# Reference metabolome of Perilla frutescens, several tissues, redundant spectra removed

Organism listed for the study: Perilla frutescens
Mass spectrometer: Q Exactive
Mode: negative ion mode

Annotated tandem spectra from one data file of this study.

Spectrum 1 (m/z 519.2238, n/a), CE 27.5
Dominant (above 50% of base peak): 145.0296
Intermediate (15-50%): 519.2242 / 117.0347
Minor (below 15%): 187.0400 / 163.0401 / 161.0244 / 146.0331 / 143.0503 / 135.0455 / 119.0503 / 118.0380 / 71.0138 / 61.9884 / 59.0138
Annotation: Ion C27H35O10-, likely [M-H]- of C27H36O10; structure open.
Annotated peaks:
  519.2242 = C27H35O10- (precursor)
  163.0401 = C9H7O3-
  145.0296 = C9H5O2-
  119.0503 = C8H7O-
  117.0347 = C8H5O-
  59.0138 = C2H3O2-

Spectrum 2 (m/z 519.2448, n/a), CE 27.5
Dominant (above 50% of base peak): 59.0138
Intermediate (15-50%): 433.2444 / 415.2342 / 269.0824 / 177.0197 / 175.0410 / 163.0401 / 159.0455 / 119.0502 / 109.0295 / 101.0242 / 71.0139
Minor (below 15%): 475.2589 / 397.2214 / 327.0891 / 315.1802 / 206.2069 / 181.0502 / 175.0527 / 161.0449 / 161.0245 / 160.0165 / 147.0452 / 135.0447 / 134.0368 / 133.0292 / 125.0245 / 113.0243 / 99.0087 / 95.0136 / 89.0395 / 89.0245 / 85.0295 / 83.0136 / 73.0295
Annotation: The ion is C24H39O12-.
Annotated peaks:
  433.2444 = C21H37O9- loss of C3H2O3
  415.2342 = C21H35O8- loss of C3H4O4
  269.0824 = C16H13O4-
  181.0502 = C9H9O4-
  177.0197 = C9H5O4-
  175.0410 = C10H7O3-
  163.0401 = C9H7O3-
  161.0245 = C9H5O3-
  159.0455 = C10H7O2-
  147.0452 = C9H7O2-
  135.0447 = C8H7O2-
  133.0292 = C8H5O2-
  125.0245 = C6H5O3-
  119.0502 = C8H7O-
  113.0243 = C5H5O3-
  109.0295 = C6H5O2-
  101.0242 = C4H5O3-
  99.0087 = C4H3O3-
  89.0245 = C3H5O3-
  85.0295 = C4H5O2-
  83.0136 = C4H3O2-
  73.0295 = C3H5O2-
  71.0139 = C3H3O2-
  59.0138 = C2H3O2-

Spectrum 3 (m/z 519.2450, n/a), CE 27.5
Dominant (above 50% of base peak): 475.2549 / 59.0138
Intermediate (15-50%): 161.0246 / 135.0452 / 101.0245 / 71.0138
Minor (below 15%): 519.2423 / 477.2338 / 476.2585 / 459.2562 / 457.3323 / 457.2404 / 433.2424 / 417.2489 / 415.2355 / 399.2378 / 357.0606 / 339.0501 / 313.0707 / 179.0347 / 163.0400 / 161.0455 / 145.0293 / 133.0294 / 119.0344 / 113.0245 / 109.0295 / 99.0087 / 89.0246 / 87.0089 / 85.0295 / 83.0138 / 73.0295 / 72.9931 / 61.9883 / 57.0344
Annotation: The ion is C24H39O12-.
Annotated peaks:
  519.2423 = C24H39O12- (precursor)
  475.2549 = C23H39O10- loss of CO2
  415.2355 = C21H35O8- loss of C3H4O4
  179.0347 = C9H7O4-
  161.0455 = C6H9O5-
  161.0246 = C9H5O3-
  145.0293 = C9H5O2-
  135.0452 = C8H7O2-
  133.0294 = C8H5O2-
  113.0245 = C5H5O3-
  109.0295 = C6H5O2-
  101.0245 = C4H5O3-
  89.0246 = C3H5O3-
  85.0295 = C4H5O2-
  73.0295 = C3H5O2-
  72.9931 = C2HO3-
  71.0138 = C3H3O2-
  59.0138 = C2H3O2-

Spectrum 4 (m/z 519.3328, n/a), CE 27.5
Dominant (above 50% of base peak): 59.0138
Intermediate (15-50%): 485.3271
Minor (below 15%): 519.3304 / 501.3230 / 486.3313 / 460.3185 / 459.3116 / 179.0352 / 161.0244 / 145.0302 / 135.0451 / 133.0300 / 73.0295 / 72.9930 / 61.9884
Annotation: The ion is C30H47O7-. Likely class: Steroids and steroid derivatives.
Annotated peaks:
  519.3304 = C30H47O7- (precursor)
  459.3116 = C28H43O5- loss of C2H4O2
  161.0244 = C9H5O3-
  59.0138 = C2H3O2-

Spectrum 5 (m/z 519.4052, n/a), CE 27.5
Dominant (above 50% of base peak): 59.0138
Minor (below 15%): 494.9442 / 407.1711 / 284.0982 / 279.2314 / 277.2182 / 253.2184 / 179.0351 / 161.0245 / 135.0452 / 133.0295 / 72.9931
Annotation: The ion is best explained as C32H55O5-.
Annotated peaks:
  179.0351 = C9H7O4-
  161.0245 = C9H5O3-
  135.0452 = C8H7O2-
  59.0138 = C2H3O2-

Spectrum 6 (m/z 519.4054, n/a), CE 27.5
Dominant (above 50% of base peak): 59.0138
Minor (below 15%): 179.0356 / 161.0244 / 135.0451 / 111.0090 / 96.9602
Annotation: Precursor ion composition C32H55O5-; no structure assigned.
Annotated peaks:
  59.0138 = C2H3O2-

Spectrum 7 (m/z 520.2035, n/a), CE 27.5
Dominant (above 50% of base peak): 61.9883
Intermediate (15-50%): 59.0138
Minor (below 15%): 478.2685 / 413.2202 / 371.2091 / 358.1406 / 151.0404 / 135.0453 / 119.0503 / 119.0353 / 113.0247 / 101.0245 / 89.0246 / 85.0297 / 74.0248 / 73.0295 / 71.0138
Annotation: Formula only (level 4): ion C22H34NO13-; adduct uncertain.
Annotated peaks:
  74.0248 = C2H4NO2-
  59.0138 = C2H3O2-

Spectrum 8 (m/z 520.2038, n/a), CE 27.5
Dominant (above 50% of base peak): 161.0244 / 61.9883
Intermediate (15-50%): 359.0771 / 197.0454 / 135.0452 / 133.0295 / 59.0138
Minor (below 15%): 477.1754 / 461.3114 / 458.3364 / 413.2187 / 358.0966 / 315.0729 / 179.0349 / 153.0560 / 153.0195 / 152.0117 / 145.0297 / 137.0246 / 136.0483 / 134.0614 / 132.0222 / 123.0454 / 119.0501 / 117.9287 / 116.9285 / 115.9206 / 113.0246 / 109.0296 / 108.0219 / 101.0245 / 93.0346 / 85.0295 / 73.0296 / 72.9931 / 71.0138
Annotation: Level 4: C22H34NO13-.
Annotated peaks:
  197.0454 = C9H9O5-
  179.0349 = C9H7O4-
  161.0244 = C9H5O3-
  152.0117 = C7H4O4-•
  137.0246 = C7H5O3-
  135.0452 = C8H7O2-
  133.0295 = C8H5O2-
  123.0454 = C7H7O2-
  109.0296 = C6H5O2-
  108.0219 = C6H4O2-•
  101.0245 = C4H5O3-
  72.9931 = C2HO3-
  71.0138 = C3H3O2-
  59.0138 = C2H3O2-
